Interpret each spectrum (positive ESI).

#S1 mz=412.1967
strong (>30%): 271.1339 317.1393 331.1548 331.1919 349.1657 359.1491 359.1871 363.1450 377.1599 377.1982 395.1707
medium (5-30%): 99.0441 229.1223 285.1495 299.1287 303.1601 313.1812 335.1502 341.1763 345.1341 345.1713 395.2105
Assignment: Ion C20H30NO8+, likely [M+NH4]+ of C20H26O8; structure open. RT 422 s.
Fragment ions: 395.1707: C20H27O8+ loss of NH3; 377.1599: C20H25O7+ loss of H2O + NH3; 363.1450: C19H23O7+ loss of CH7NO; 359.1491: C20H23O6+ loss of 2 H2O + NH3; 349.1657: C19H25O6+ loss of CH5NO2; 345.1341: C19H21O6+ loss of CH9NO2; 335.1502: C18H23O6+ loss of C2H7NO2; 331.1548: C19H23O5+ loss of CH7NO3; 317.1393: C18H21O5+ loss of C2H9NO3; 303.1601: C18H23O4+; 299.1287: C18H19O4+; 285.1495: C18H21O3+; 271.1339: C17H19O3+; 229.1223: C15H17O2+; 99.0441: C5H7O2+

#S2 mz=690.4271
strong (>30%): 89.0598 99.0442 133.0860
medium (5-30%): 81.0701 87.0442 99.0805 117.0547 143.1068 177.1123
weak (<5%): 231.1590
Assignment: Ion C31H64NO15+, likely [M+NH4]+ of C31H60O15; structure open. Class: Organooxygen compounds. RT 423 s.
Fragment ions: 231.1590: C12H23O4+; 177.1123: C8H17O4+; 143.1068: C8H15O2+; 133.0860: C6H13O3+; 117.0547: C5H9O3+; 99.0805: C6H11O+; 99.0442: C5H7O2+; 89.0598: C4H9O2+; 87.0442: C4H7O2+; 81.0701: C6H9+
Possible structures for C31H60O15 [M+NH4]+ (probability): C#CCOCCOCCOCCOCCOCCOCCOCCOCCOCCOCCOCCOCCOCCOCCO (19%); C=CC(=O)OCCOCCOCCOCCOCCOCCOCCOCCOCCOCCOCCOCCOCCOCC (6%); not listed (75%)

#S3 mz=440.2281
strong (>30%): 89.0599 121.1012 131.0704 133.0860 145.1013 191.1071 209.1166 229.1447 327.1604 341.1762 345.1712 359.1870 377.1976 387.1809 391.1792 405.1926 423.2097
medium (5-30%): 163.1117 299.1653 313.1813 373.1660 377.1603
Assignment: Ion C22H34NO8+, likely [M+NH4]+ of C22H30O8; structure open. RT 426 s.
Fragment ions: 405.1926: C22H29O7+ loss of H2O + NH3; 387.1809: C22H27O6+ loss of 2 H2O + NH3; 377.1976: C21H29O6+ loss of CH5NO2; 377.1603: C20H25O7+ loss of C2H9NO; 373.1660: C21H25O6+ loss of CH9NO2; 359.1870: C21H27O5+ loss of CH7NO3; 345.1712: C20H25O5+ loss of C2H9NO3; 341.1762: C21H25O4+ loss of CH9NO4; 327.1604: C20H23O4+; 313.1813: C20H25O3+; 299.1653: C19H23O3+; 209.1166: C12H17O3+; 191.1071: C12H15O2+; 163.1117: C11H15O+; 145.1013: C11H13+; 133.0860: C6H13O3+; 131.0704: C6H11O3+; 121.1012: C9H13+; 89.0599: C4H9O2+

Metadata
Source given for the study: environmental samples
Acquired on: Q Exactive
Study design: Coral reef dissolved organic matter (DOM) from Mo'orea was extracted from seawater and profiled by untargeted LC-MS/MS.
Setting: coral reef, Mo'orea
Material: seawater DOM (PPL extract)
Method: Q Exactive LC-MS/MS, PPL extract
Title: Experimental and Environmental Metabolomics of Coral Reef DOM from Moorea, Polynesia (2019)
